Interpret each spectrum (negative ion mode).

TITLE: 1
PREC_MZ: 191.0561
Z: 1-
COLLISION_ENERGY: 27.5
Mz = 57.0344 i = 11
Mz = 59.0139 i = 32 assignment = C2H3O2- acetate or sugar cross-ring ion
Mz = 71.0139 i = 22 assignment = C3H3O2-
Mz = 81.0346 i = 16 assignment = C5H5O-
Mz = 85.0295 i = 280 assignment = C4H5O2-
Mz = 87.0088 i = 80 assignment = C3H3O3-
Mz = 93.0347 i = 79 assignment = C6H5O- (loss of CH6O5)
Mz = 109.0296 i = 18 assignment = C6H5O2- (loss of CH6O4)
Mz = 111.0088 i = 58
Mz = 111.0451 i = 25 assignment = C6H7O2- (loss of CH4O4)
Mz = 127.0402 i = 46 assignment = C6H7O3- (loss of CH2O2 + H2O)
Mz = 171.0303 i = 15
Mz = 173.0456 i = 22 assignment = C7H9O5- (loss of H2O)
Mz = 191.0562 i = 1000 assignment = C7H11O6- (precursor)
Annotation: Quinic acid, C7H12O6, [M-H]-, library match (level 2). SMILES OC1CC(O)(C(=O)O)CC(O)C1O. Class: Organic oxygen compounds / Organooxygen compounds.

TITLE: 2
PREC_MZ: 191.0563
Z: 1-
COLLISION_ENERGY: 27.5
Mz = 59.0138 i = 31 assignment = C2H3O2- acetate or sugar cross-ring ion
Mz = 71.0138 i = 20 assignment = C3H3O2-
Mz = 73.0294 i = 10 assignment = C3H5O2-
Mz = 81.0345 i = 10 assignment = C5H5O-
Mz = 83.0503 i = 11 assignment = C5H7O-
Mz = 85.0295 i = 248 assignment = C4H5O2-
Mz = 87.0088 i = 47 assignment = C3H3O3-
Mz = 93.0346 i = 79 assignment = C6H5O- (loss of CH6O5)
Mz = 109.0295 i = 20 assignment = C6H5O2- (loss of CH6O4)
Mz = 111.0452 i = 26 assignment = C6H7O2- (loss of CH4O4)
Mz = 127.0401 i = 52 assignment = C6H7O3- (loss of CH2O2 + H2O)
Mz = 171.0300 i = 13
Mz = 173.0454 i = 22 assignment = C7H9O5- (loss of H2O)
Mz = 191.0560 i = 1000 assignment = C7H11O6- (precursor)
Annotation: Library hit: Quinic acid; C7H12O6; [M-H]-; O=C(O)C1(O)CC(O)C(O)C(O)C1. (Organooxygen compounds).

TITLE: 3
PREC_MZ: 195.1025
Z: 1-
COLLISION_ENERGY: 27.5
Mz = 59.0138 i = 224 assignment = C2H3O2-
Mz = 69.0346 i = 1000 assignment = C4H5O-
Mz = 95.0503 i = 103 assignment = C6H7O-
Mz = 121.0296 i = 695 assignment = C7H5O2- (loss of C4H10O)
Mz = 135.0457 i = 136 assignment = C8H7O2- (loss of C3H8O)
Mz = 136.0531 i = 162 assignment = C8H8O2-•
Mz = 149.0971 i = 90 assignment = C10H13O- (loss of CH2O2)
Mz = 151.1128 i = 467 assignment = C10H15O- (loss of CO2)
Mz = 159.0811 i = 101 assignment = C11H11O- (loss of 2 H2O)
Mz = 160.8418 i = 146
Mz = 163.0402 i = 636
Mz = 167.1078 i = 112 assignment = C10H15O2- (loss of CO)
Mz = 177.0919 i = 270 assignment = C11H13O2- (loss of H2O)
Mz = 195.1026 i = 558 assignment = C11H15O3- (precursor)
Annotation: Composition C11H15O3-; not identified further. Class: Fatty Acyls.

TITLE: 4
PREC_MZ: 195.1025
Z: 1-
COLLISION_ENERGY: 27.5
Mz = 59.0137 i = 215 assignment = C2H3O2-
Mz = 69.0346 i = 1000 assignment = C4H5O-
Mz = 83.0503 i = 103 assignment = C5H7O-
Mz = 93.0345 i = 102 assignment = C6H5O-
Mz = 109.0296 i = 110 assignment = C6H5O2- (loss of C5H10O)
Mz = 121.0296 i = 866 assignment = C7H5O2- (loss of C4H10O)
Mz = 135.0451 i = 231 assignment = C8H7O2- (loss of C3H8O)
Mz = 136.0528 i = 145 assignment = C8H8O2-•
Mz = 151.1128 i = 472 assignment = C10H15O- (loss of CO2)
Mz = 160.8425 i = 211
Mz = 163.0401 i = 825
Mz = 167.1077 i = 136 assignment = C10H15O2- (loss of CO)
Mz = 177.0921 i = 269 assignment = C11H13O2- (loss of H2O)
Mz = 195.1025 i = 640 assignment = C11H15O3- (precursor)
Annotation: Composition C11H15O3-; not identified further. Class: Fatty Acyls.

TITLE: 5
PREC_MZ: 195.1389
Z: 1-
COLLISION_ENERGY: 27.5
Mz = 61.9883 i = 5
Mz = 109.0658 i = 41 assignment = C7H9O- (loss of C5H10O)
Mz = 111.0816 i = 37 assignment = C7H11O- (loss of C5H8O)
Mz = 121.0295 i = 5
Mz = 122.0375 i = 6
Mz = 125.0971 i = 9 assignment = C8H13O- (loss of C4H6O)
Mz = 135.0454 i = 5
Mz = 136.0529 i = 19
Mz = 138.0685 i = 9 assignment = C8H10O2-•
Mz = 151.1128 i = 7 assignment = C10H15O- (loss of C2H4O)
Mz = 160.8420 i = 23
Mz = 167.1439 i = 73 assignment = C11H19O- (loss of CO)
Mz = 179.1077 i = 50 assignment = C11H15O2- (loss of CH4)
Mz = 195.1389 i = 1000 assignment = C12H19O2- (precursor)
Annotation: Composition C12H19O2-; not identified further.

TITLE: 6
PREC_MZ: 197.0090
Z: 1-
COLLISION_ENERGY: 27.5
Mz = 65.0032 i = 96 assignment = C4HO-
Mz = 68.9981 i = 25
Mz = 89.0033 i = 28
Mz = 91.0189 i = 20
Mz = 111.0088 i = 23
Mz = 135.0088 i = 37
Mz = 151.0035 i = 26
Mz = 153.0193 i = 23
Mz = 176.9829 i = 75
Mz = 178.9985 i = 1000
Mz = 180.0018 i = 30
Mz = 197.0090 i = 225 assignment = C8H5O6- (precursor)
Annotation: C8H5O6-; most likely C8H6O6 as [M-H]-. No structure assigned. Class: Benzene and substituted derivatives.
Structure candidates for C8H6O6 [M-H]-, most likely first: 4,6-dihydroxybenzene-1,3-dicarboxylic acid, O=C(O)c1cc(C(=O)O)c(O)cc1O 6% | 2,4-dihydroxybenzene-1,3-dicarboxylic acid, O=C(O)c1ccc(O)c(C(=O)O)c1O 6% | none of these 88%

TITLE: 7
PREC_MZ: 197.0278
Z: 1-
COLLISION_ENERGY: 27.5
Mz = 119.0503 i = 1000 assignment = C8H7O- (loss of CH2O2S)
Mz = 120.0537 i = 21
Mz = 137.0064 i = 27
Mz = 197.0276 i = 68 assignment = C9H9O3S- (precursor)
Annotation: C9H9O3S-; most likely C9H10O3S as [M-H]-. No structure assigned.
Structure candidates for C9H10O3S [M-H]-, most likely first: 2-methylsulfonyl-1-phenylethanone, CS(=O)(=O)CC(=O)c1ccccc1 14% | none of these 86%

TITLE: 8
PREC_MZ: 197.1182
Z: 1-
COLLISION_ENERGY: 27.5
Mz = 97.0659 i = 139 assignment = C6H9O-
Mz = 99.0814 i = 36
Mz = 126.9050 i = 21
Mz = 153.1284 i = 1000 assignment = C10H17O- (loss of CO2)
Mz = 154.1318 i = 29
Mz = 160.8422 i = 33
Mz = 162.8391 i = 99
Mz = 179.1077 i = 228 assignment = C11H15O2- (loss of H2O)
Mz = 182.0222 i = 33
Mz = 197.1181 i = 90 assignment = C11H17O3- (precursor)
Annotation: Composition C11H17O3-; not identified further.

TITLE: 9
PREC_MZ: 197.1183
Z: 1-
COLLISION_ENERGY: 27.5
Mz = 59.0137 i = 19 assignment = C2H3O2-
Mz = 69.0346 i = 10 assignment = C4H5O-
Mz = 123.0090 i = 16
Mz = 126.9049 i = 15
Mz = 151.1132 i = 10 assignment = C10H15O- (loss of CH2O2)
Mz = 153.0918 i = 18 assignment = C9H13O2- (loss of C2H4O)
Mz = 153.1286 i = 40 assignment = C10H17O- (loss of CO2)
Mz = 160.8421 i = 28
Mz = 162.8391 i = 79
Mz = 166.9982 i = 10
Mz = 169.1234 i = 165 assignment = C10H17O2- (loss of CO)
Mz = 179.1079 i = 27 assignment = C11H15O2- (loss of H2O)
Mz = 182.0221 i = 18
Mz = 197.1183 i = 1000 assignment = C11H17O3- (precursor)
Annotation: Composition C11H17O3-; not identified further.

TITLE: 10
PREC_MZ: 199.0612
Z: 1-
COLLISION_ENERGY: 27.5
Mz = 55.0188 i = 110 assignment = C3H3O-
Mz = 67.0189 i = 352 assignment = C4H3O-
Mz = 69.9885 i = 44
Mz = 111.0088 i = 326 assignment = C5H3O3- (loss of C4H8O2)
Mz = 111.0816 i = 1000 assignment = C7H11O- (loss of C2O4)
Mz = 116.0717 i = 83
Mz = 119.0501 i = 63 assignment = C8H7O- (loss of CH4O4)
Mz = 122.0375 i = 56
Mz = 125.0608 i = 273 assignment = C7H9O2- (loss of C2H2O3)
Mz = 137.0609 i = 316 assignment = C8H9O2- (loss of CH2O3)
Mz = 154.9988 i = 92
Mz = 155.0714 i = 166 assignment = C8H11O3- (loss of CO2)
Mz = 181.0507 i = 79 assignment = C9H9O4- (loss of H2O)
Mz = 199.0609 i = 118 assignment = C9H11O5- (precursor)
Annotation: C9H11O5-; most likely C9H12O5 as [M-H]-. No structure assigned.

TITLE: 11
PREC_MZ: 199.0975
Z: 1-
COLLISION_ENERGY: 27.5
Mz = 59.0138 i = 82 assignment = C2H3O2-
Mz = 81.0346 i = 34
Mz = 83.0502 i = 245 assignment = C5H7O-
Mz = 109.0661 i = 27 assignment = C7H9O- (loss of C3H6O3)
Mz = 135.0817 i = 27 assignment = C9H11O- (loss of CH2O2 + H2O)
Mz = 137.0972 i = 381 assignment = C9H13O- (loss of CH2O3)
Mz = 155.1077 i = 1000 assignment = C9H15O2- (loss of CO2)
Mz = 181.0870 i = 175 assignment = C10H13O3- (loss of H2O)
Mz = 199.0974 i = 635 assignment = C10H15O4- (precursor)
Annotation: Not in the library, but it fragments like 5-(4-methyl-5-oxo-2H-furan-3-yl)pentanoic acid (CC1=C(CCCCC(=O)O)COC1=O) offset by +2.0157 = +H2. (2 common, 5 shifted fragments) So [M-H]- of C10H16O4. Treat the relationship as a lead only.

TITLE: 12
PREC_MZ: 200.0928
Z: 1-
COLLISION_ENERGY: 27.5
Mz = 57.0345 i = 26
Mz = 61.9883 i = 20
Mz = 72.0454 i = 103 assignment = C3H6NO-
Mz = 83.0139 i = 20
Mz = 116.0716 i = 22
Mz = 126.0923 i = 52 assignment = C7H12NO- (loss of C2H2O3)
Mz = 128.1082 i = 1000 assignment = C7H14NO- (loss of C2O3)
Mz = 154.0874 i = 332 assignment = C8H12NO2- (loss of CH2O2)
Mz = 156.1029 i = 354 assignment = C8H14NO2- (loss of CO2)
Mz = 183.1136 i = 21
Mz = 200.0927 i = 230 assignment = C9H14NO4- (precursor)
Annotation: Composition C9H14NO4-; not identified further.

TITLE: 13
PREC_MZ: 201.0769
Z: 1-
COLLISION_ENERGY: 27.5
Mz = 71.0138 i = 1000 assignment = C3H3O2-
Mz = 173.0610 i = 20
Annotation: C9H13O5-; most likely C9H14O5 as [M-H]-. No structure assigned.

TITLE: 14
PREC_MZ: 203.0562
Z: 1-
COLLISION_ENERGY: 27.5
Mz = 57.0345 i = 287 assignment = C3H5O-
Mz = 59.0138 i = 328 assignment = C2H3O2-
Mz = 69.0346 i = 614 assignment = C4H5O-
Mz = 71.0138 i = 509 assignment = C3H3O2-
Mz = 85.0659 i = 1000 assignment = C5H9O-
Mz = 97.0295 i = 764 assignment = C5H5O2-
Mz = 97.0660 i = 326 assignment = C6H9O-
Mz = 113.0609 i = 422 assignment = C6H9O2- (loss of C2H2O4)
Mz = 115.0766 i = 220 assignment = C6H11O2- (loss of C2O4)
Mz = 123.0453 i = 240 assignment = C7H7O2- (loss of CH4O4)
Mz = 141.0559 i = 367 assignment = C7H9O3- (loss of CH2O3)
Mz = 159.0663 i = 517 assignment = C7H11O4- (loss of CO2)
Mz = 185.0456 i = 271 assignment = C8H9O5- (loss of H2O)
Mz = 203.0561 i = 708 assignment = C8H11O6- (precursor)
Annotation: C8H11O6-; most likely C8H12O6 as [M-H]-. No structure assigned.

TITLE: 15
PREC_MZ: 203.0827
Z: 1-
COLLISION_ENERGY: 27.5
Mz = 72.0091 i = 275 assignment = C2H2NO2-
Mz = 74.0248 i = 343 assignment = C2H4NO2- glycinate
Mz = 97.0294 i = 22
Mz = 116.0507 i = 1000 assignment = C8H6N- (piece *c1c[nH]c2ccccc12)
Mz = 130.0663 i = 30 assignment = C9H8N- (piece *Cc1c[nH]c2ccccc12)
Mz = 142.0663 i = 243 assignment = C10H8N- (loss of CH3NO2)
Mz = 159.0928 i = 209 assignment = C10H11N2- (loss of CO2)
Mz = 186.0560 i = 34 assignment = C11H8NO2- (loss of NH3)
Mz = 203.0826 i = 609 assignment = C11H11N2O2- (precursor)
Annotation: Neutral formula C11H12N2O2 ([M-H]-); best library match Tryptophan, SMILES [nH]1cc(CC(N)C(=O)O)c2ccccc12. Class: Organoheterocyclic compounds / Indoles and derivatives.

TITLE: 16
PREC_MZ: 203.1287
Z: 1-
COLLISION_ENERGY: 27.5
Mz = 59.0138 i = 21
Mz = 71.0139 i = 13
Mz = 127.1128 i = 149 assignment = C8H15O- (loss of C2H4O3)
Mz = 155.1077 i = 84 assignment = C9H15O2- (loss of CH4O2)
Mz = 157.1233 i = 527 assignment = C9H17O2- (loss of CH2O2)
Mz = 158.1268 i = 11
Mz = 159.0452 i = 31
Mz = 174.0321 i = 15
Mz = 175.0762 i = 21
Mz = 203.1286 i = 1000 assignment = C10H19O4- (precursor)
Annotation: Composition C10H19O4-; not identified further.

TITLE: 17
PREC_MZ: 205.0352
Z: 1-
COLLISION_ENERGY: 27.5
Mz = 59.0139 i = 73 assignment = C2H3O2-
Mz = 71.0138 i = 84 assignment = C3H3O2-
Mz = 72.9931 i = 37
Mz = 84.0217 i = 1000
Mz = 87.0088 i = 52 assignment = C3H3O3-
Mz = 99.0089 i = 39
Mz = 99.0452 i = 340 assignment = C5H7O2-
Mz = 111.0090 i = 56 assignment = C5H3O3- (loss of C2H6O4)
Mz = 112.9880 i = 36
Mz = 115.0036 i = 78 assignment = C4H3O4- (loss of C3H6O3)
Mz = 125.0245 i = 69 assignment = C6H5O3- (loss of CH4O4)
Mz = 128.0117 i = 50
Mz = 143.0349 i = 41 assignment = C6H7O4- (loss of CH2O3)
Mz = 205.0354 i = 47 assignment = C7H9O7- (precursor)
Annotation: C7H9O7-; most likely C7H10O7 as [M-H]-. No structure assigned.

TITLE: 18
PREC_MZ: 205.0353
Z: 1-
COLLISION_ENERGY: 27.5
Mz = 59.0138 i = 263 assignment = C2H3O2-
Mz = 71.0138 i = 295 assignment = C3H3O2-
Mz = 72.9930 i = 184 assignment = C2HO3-
Mz = 75.0087 i = 128 assignment = C2H3O3-
Mz = 84.0217 i = 1000
Mz = 87.0088 i = 142 assignment = C3H3O3-
Mz = 99.0089 i = 177 assignment = C4H3O3-
Mz = 99.0452 i = 404 assignment = C5H7O2-
Mz = 111.0090 i = 109 assignment = C5H3O3- (loss of C2H6O4)
Mz = 112.9881 i = 300 assignment = C4HO4- (loss of C3H8O3)
Mz = 115.0038 i = 231 assignment = C4H3O4- (loss of C3H6O3)
Mz = 125.0245 i = 139 assignment = C6H5O3- (loss of CH4O4)
Mz = 143.0712 i = 92
Mz = 205.0352 i = 73 assignment = C7H9O7- (precursor)
Annotation: C7H9O7-; most likely C7H10O7 as [M-H]-. No structure assigned.

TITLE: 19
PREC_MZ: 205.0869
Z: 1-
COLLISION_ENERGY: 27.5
Mz = 122.0374 i = 95
Mz = 147.0451 i = 87 assignment = C9H7O2- (loss of C3H6O)
Mz = 148.0532 i = 34
Mz = 175.0400 i = 222 assignment = C10H7O3- (loss of C2H6)
Mz = 176.0478 i = 1000 assignment = C10H8O3-•
Mz = 177.0514 i = 30
Mz = 177.0916 i = 49 assignment = C11H13O2- (loss of CO)
Mz = 205.0869 i = 355 assignment = C12H13O3- (precursor)
Annotation: C12H13O3-; most likely C12H14O3 as [M-H]-. No structure assigned.

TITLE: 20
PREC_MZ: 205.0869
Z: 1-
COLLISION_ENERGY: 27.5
Mz = 108.0217 i = 23
Mz = 122.0374 i = 376 assignment = C7H6O2-•
Mz = 124.0164 i = 41
Mz = 136.0165 i = 139 assignment = C7H4O3-•
Mz = 148.0530 i = 132 assignment = C9H8O2-•
Mz = 177.0921 i = 1000 assignment = C11H13O2- (loss of CO)
Mz = 178.0958 i = 33
Mz = 205.0869 i = 197 assignment = C12H13O3- (precursor)
Annotation: C12H13O3-; most likely C12H14O3 as [M-H]-. No structure assigned.
Structure candidates for C12H14O3 [M-H]-, most likely first: CCC=CCc1c(O)ccc(O)c1C=O (in silico) 9% | 6-hydroxy-2-propyl-2,3-dihydro-1-benzofuran-7-carbaldehyde, CCCC1Cc2ccc(O)c(C=O)c2O1 4% | none of these 87%

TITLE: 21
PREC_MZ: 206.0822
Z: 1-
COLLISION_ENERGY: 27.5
Mz = 58.0298 i = 360 assignment = C2H4NO-
Mz = 70.0298 i = 129 assignment = C3H4NO-
Mz = 72.0092 i = 52 assignment = C2H2NO2-
Mz = 91.0554 i = 145 assignment = C7H7- (piece *Cc1ccccc1)
Mz = 103.0555 i = 21
Mz = 147.0453 i = 401 assignment = C9H7O2- (piece *C(Cc1ccccc1)C(=O)O)
Mz = 148.0486 i = 20
Mz = 164.0717 i = 1000 assignment = C9H10NO2- (loss of C2H2O)
Mz = 165.0751 i = 27
Mz = 206.0822 i = 345 assignment = C11H12NO3- (precursor)
Annotation: C11H13NO3, seen as [M-H]-. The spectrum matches N-acetylphenylalanine, CC(=O)NC(Cc1ccccc1)C(=O)O (MSI level 2). Class: Organic acids and derivatives / Carboxylic acids and derivatives.

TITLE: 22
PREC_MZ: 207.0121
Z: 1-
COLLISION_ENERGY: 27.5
Mz = 59.0139 i = 45 assignment = C2H3O2-
Mz = 79.9573 i = 229
Mz = 119.0497 i = 8
Mz = 135.0454 i = 7
Mz = 143.0502 i = 337 assignment = C10H7O- (loss of O2S)
Mz = 144.0537 i = 13
Mz = 147.0450 i = 45 assignment = C9H7O2- (loss of COS)
Mz = 165.0555 i = 40
Mz = 177.0190 i = 7
Mz = 192.0427 i = 10
Mz = 207.0120 i = 1000 assignment = C10H7O3S- (precursor)
Annotation: C10H7O3S-; most likely C10H8O3S as [M-H]-. No structure assigned. Class: Naphthalenes.
Structure candidates for C10H8O3S [M-H]-, most likely first: 1-naphthalenesulfonate, O=S(=O)(O)c1cccc2ccccc12 22% | 2-Naphthalenesulfonic acid, O=S(=O)(O)c1ccc2ccccc2c1 19% | none of these 59%

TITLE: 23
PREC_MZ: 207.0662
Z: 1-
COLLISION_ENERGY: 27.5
Mz = 59.0138 i = 868 assignment = C2H3O2-
Mz = 72.9932 i = 95 assignment = C2HO3-
Mz = 79.9574 i = 45
Mz = 103.0552 i = 32
Mz = 119.0502 i = 145 assignment = C8H7O- (loss of C3H4O3)
Mz = 120.0541 i = 70
Mz = 143.0499 i = 61 assignment = C10H7O- (loss of CH2O2 + H2O)
Mz = 147.0452 i = 1000 assignment = C9H7O2- (loss of C2H4O2)
Mz = 148.0157 i = 33
Mz = 163.0762 i = 32
Mz = 165.0557 i = 838 assignment = C9H9O3- (loss of C2H2O)
Mz = 177.0194 i = 82 assignment = C9H5O4- (loss of C2H6)
Mz = 192.0426 i = 73
Mz = 207.0662 i = 39 assignment = C11H11O4- (precursor)
Annotation: Composition C11H11O4-; not identified further.

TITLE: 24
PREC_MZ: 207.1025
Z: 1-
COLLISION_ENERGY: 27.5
Mz = 59.0138 i = 416 assignment = C2H3O2-
Mz = 69.0345 i = 787 assignment = C4H5O-
Mz = 93.0346 i = 87 assignment = C6H5O-
Mz = 95.0502 i = 251 assignment = C6H7O-
Mz = 107.0866 i = 166 assignment = C8H11-
Mz = 109.0657 i = 136 assignment = C7H9O- (loss of C5H6O2)
Mz = 121.0657 i = 128 assignment = C8H9O- (loss of C4H6O2)
Mz = 135.0817 i = 107 assignment = C9H11O- (loss of C3H4O2)
Mz = 145.1024 i = 273 assignment = C11H13- (loss of CH2O3)
Mz = 163.1129 i = 1000 assignment = C11H15O- (loss of CO2)
Mz = 177.0190 i = 257
Mz = 179.1070 i = 83
Mz = 192.0426 i = 297
Mz = 207.1024 i = 341 assignment = C12H15O3- (precursor)
Annotation: Composition C12H15O3-; not identified further.

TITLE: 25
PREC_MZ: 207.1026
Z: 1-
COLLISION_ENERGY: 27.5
Mz = 59.0138 i = 329 assignment = C2H3O2-
Mz = 69.0346 i = 729 assignment = C4H5O-
Mz = 93.0344 i = 73 assignment = C6H5O-
Mz = 95.0503 i = 183 assignment = C6H7O-
Mz = 107.0868 i = 158 assignment = C8H11-
Mz = 109.0660 i = 101 assignment = C7H9O- (loss of C5H6O2)
Mz = 121.0661 i = 126 assignment = C8H9O- (loss of C4H6O2)
Mz = 135.0818 i = 130 assignment = C9H11O- (loss of C3H4O2)
Mz = 145.1023 i = 266 assignment = C11H13- (loss of CH2O3)
Mz = 161.0963 i = 72
Mz = 163.1129 i = 1000 assignment = C11H15O- (loss of CO2)
Mz = 177.0194 i = 100
Mz = 192.0429 i = 110
Mz = 207.1026 i = 276 assignment = C12H15O3- (precursor)
Annotation: Composition C12H15O3-; not identified further.

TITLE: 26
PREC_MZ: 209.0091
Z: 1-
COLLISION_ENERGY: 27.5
Mz = 93.0345 i = 35 assignment = C6H5O-
Mz = 97.0296 i = 37
Mz = 105.0346 i = 77
Mz = 109.0294 i = 61 assignment = C6H5O2- (loss of C3O4)
Mz = 121.0295 i = 188 assignment = C7H5O2- (loss of C2O4)
Mz = 133.0295 i = 48
Mz = 137.0244 i = 295 assignment = C7H5O3- (loss of C2O3)
Mz = 149.0245 i = 42
Mz = 163.0036 i = 267
Mz = 165.0192 i = 324 assignment = C8H5O4- (loss of CO2)
Mz = 177.0191 i = 85
Mz = 190.9985 i = 1000
Mz = 192.0017 i = 43
Mz = 209.0090 i = 665 assignment = C9H5O6- (precursor)
Annotation: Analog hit: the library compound | O=Cc1c(O)cc2c(c1O)C(=O)OC2 | [M-H]- | delta +15.9949 | +O. 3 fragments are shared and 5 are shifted. So [M-H]- of C9H6O6. The scaffold is a hypothesis.

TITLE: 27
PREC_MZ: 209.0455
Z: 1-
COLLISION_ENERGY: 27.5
Mz = 77.0396 i = 42 assignment = C6H5-
Mz = 81.0347 i = 59 assignment = C5H5O-
Mz = 89.0397 i = 91 assignment = C7H5-
Mz = 95.0502 i = 44 assignment = C6H7O-
Mz = 105.0346 i = 1000 assignment = C7H5O-
Mz = 108.0217 i = 57
Mz = 109.0295 i = 258 assignment = C6H5O2-
Mz = 121.0295 i = 153 assignment = C7H5O2- (loss of C3H4O3)
Mz = 133.0296 i = 534 assignment = C8H5O2- (loss of C2H4O3)
Mz = 137.0245 i = 164 assignment = C7H5O3- (loss of C3H4O2)
Mz = 148.0168 i = 210
Mz = 149.0244 i = 427 assignment = C8H5O3- (loss of C2H4O2)
Mz = 177.0193 i = 870 assignment = C9H5O4- (loss of CH4O)
Mz = 209.0455 i = 266 assignment = C10H9O5- (precursor)
Annotation: Composition C10H9O5-; not identified further.

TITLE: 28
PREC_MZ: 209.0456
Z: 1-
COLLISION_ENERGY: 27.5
Mz = 81.0345 i = 60 assignment = C5H5O-
Mz = 89.0397 i = 147 assignment = C7H5-
Mz = 95.0503 i = 51 assignment = C6H7O-
Mz = 105.0346 i = 626 assignment = C7H5O-
Mz = 109.0295 i = 241 assignment = C6H5O2-
Mz = 110.0012 i = 57
Mz = 121.0295 i = 150 assignment = C7H5O2- (loss of C3H4O3)
Mz = 123.0450 i = 60 assignment = C7H7O2- (loss of C3H2O3)
Mz = 133.0296 i = 539 assignment = C8H5O2- (loss of C2H4O3)
Mz = 148.0168 i = 119
Mz = 149.0244 i = 253 assignment = C8H5O3- (loss of C2H4O2)
Mz = 150.0317 i = 34
Mz = 177.0193 i = 1000 assignment = C9H5O4- (loss of CH4O)
Mz = 209.0455 i = 288 assignment = C10H9O5- (precursor)
Annotation: Composition C10H9O5-; not identified further.

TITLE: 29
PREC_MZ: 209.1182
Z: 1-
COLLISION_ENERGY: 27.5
Mz = 57.0345 i = 29 assignment = C3H5O-
Mz = 59.0138 i = 1000 assignment = C2H3O2- acetate or sugar cross-ring ion
Mz = 97.0659 i = 36 assignment = C6H9O-
Mz = 105.0346 i = 51
Mz = 109.0294 i = 21
Mz = 109.0657 i = 34 assignment = C7H9O-
Mz = 121.0296 i = 98
Mz = 133.0297 i = 25
Mz = 165.1282 i = 49 assignment = C11H17O- (loss of CO2)
Mz = 177.0191 i = 43
Mz = 209.1184 i = 158 assignment = C12H17O3- (precursor)
Annotation: Level 2: Jasmonic acid | C12H18O3 | [M-H]- | CCC=CCC1C(=O)CCC1CC(=O)O. (Fatty Acyls).

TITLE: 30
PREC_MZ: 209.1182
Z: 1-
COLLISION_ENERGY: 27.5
Mz = 57.0345 i = 29 assignment = C3H5O-
Mz = 59.0138 i = 1000 assignment = C2H3O2- acetate or sugar cross-ring ion
Mz = 97.0659 i = 36 assignment = C6H9O-
Mz = 105.0346 i = 51
Mz = 109.0294 i = 21
Mz = 109.0657 i = 34 assignment = C7H9O-
Mz = 121.0296 i = 98
Mz = 133.0297 i = 25
Mz = 165.1282 i = 49 assignment = C11H17O- (loss of CO2)
Mz = 177.0191 i = 43
Mz = 209.1184 i = 158 assignment = C12H17O3- (precursor)
Annotation: Neutral formula C12H18O3 ([M-H]-); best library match Jasmonic acid, SMILES CCC=CCC1C(=O)CCC1CC(=O)O. (Lipids and lipid-like molecules / Fatty Acyls).

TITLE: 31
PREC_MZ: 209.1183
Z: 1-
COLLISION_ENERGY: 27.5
Mz = 61.9883 i = 122
Mz = 81.0346 i = 56 assignment = C5H5O-
Mz = 83.0139 i = 288 assignment = C4H3O2-
Mz = 83.0502 i = 42 assignment = C5H7O-
Mz = 92.9983 i = 45
Mz = 97.0659 i = 49 assignment = C6H9O-
Mz = 105.0346 i = 56 assignment = C7H5O-
Mz = 121.0296 i = 1000 assignment = C7H5O2- (loss of C5H12O)
Mz = 125.0972 i = 248 assignment = C8H13O- (loss of C4H4O2)
Mz = 133.0296 i = 39
Mz = 163.1129 i = 95 assignment = C11H15O- (loss of CH2O2)
Mz = 177.0197 i = 78
Mz = 191.1077 i = 75 assignment = C12H15O2- (loss of H2O)
Mz = 209.1182 i = 901 assignment = C12H17O3- (precursor)
Annotation: Composition C12H17O3-; not identified further.

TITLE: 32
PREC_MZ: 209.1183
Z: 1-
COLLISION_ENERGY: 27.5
Mz = 57.0345 i = 52 assignment = C3H5O-
Mz = 61.9883 i = 97
Mz = 71.0138 i = 114 assignment = C3H3O2-
Mz = 105.0345 i = 76 assignment = C7H5O-
Mz = 121.0296 i = 1000 assignment = C7H5O2- (loss of C5H12O)
Mz = 133.0297 i = 53
Mz = 151.1128 i = 199 assignment = C10H15O- (loss of C2H2O2)
Mz = 163.1132 i = 64 assignment = C11H15O- (loss of CH2O2)
Mz = 165.1286 i = 165 assignment = C11H17O- (loss of CO2)
Mz = 177.0194 i = 85
Mz = 179.1077 i = 50 assignment = C11H15O2- (loss of CH2O)
Mz = 181.1235 i = 220 assignment = C11H17O2- (loss of CO)
Mz = 191.1080 i = 100 assignment = C12H15O2- (loss of H2O)
Mz = 209.1183 i = 594 assignment = C12H17O3- (precursor)
Annotation: Composition C12H17O3-; not identified further.

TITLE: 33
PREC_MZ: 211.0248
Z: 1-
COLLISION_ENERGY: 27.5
Mz = 65.0032 i = 152 assignment = C4HO-
Mz = 81.0346 i = 95 assignment = C5H5O-
Mz = 83.0138 i = 61 assignment = C4H3O2-
Mz = 97.0295 i = 107 assignment = C5H5O2-
Mz = 99.0451 i = 57
Mz = 107.0138 i = 63
Mz = 121.0295 i = 97 assignment = C7H5O2- (loss of C2H2O4)
Mz = 125.0245 i = 233 assignment = C6H5O3- (loss of C3H2O3)
Mz = 137.0244 i = 178 assignment = C7H5O3- (loss of C2H2O3)
Mz = 149.0244 i = 150 assignment = C8H5O3- (loss of CH2O3)
Mz = 152.0479 i = 209
Mz = 165.0194 i = 132 assignment = C8H5O4- (loss of CH2O2)
Mz = 193.0141 i = 1000 assignment = C9H5O5- (loss of H2O)
Mz = 211.0248 i = 510 assignment = C9H7O6- (precursor)
Annotation: Composition C9H7O6-; not identified further.

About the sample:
Organism listed for the study: Adiantum capillus-veneris
Acquired on: Q Exactive
Dataset: Reference metabolome of Adiantum capillus-veneris, several tissues, redundant spectra removed
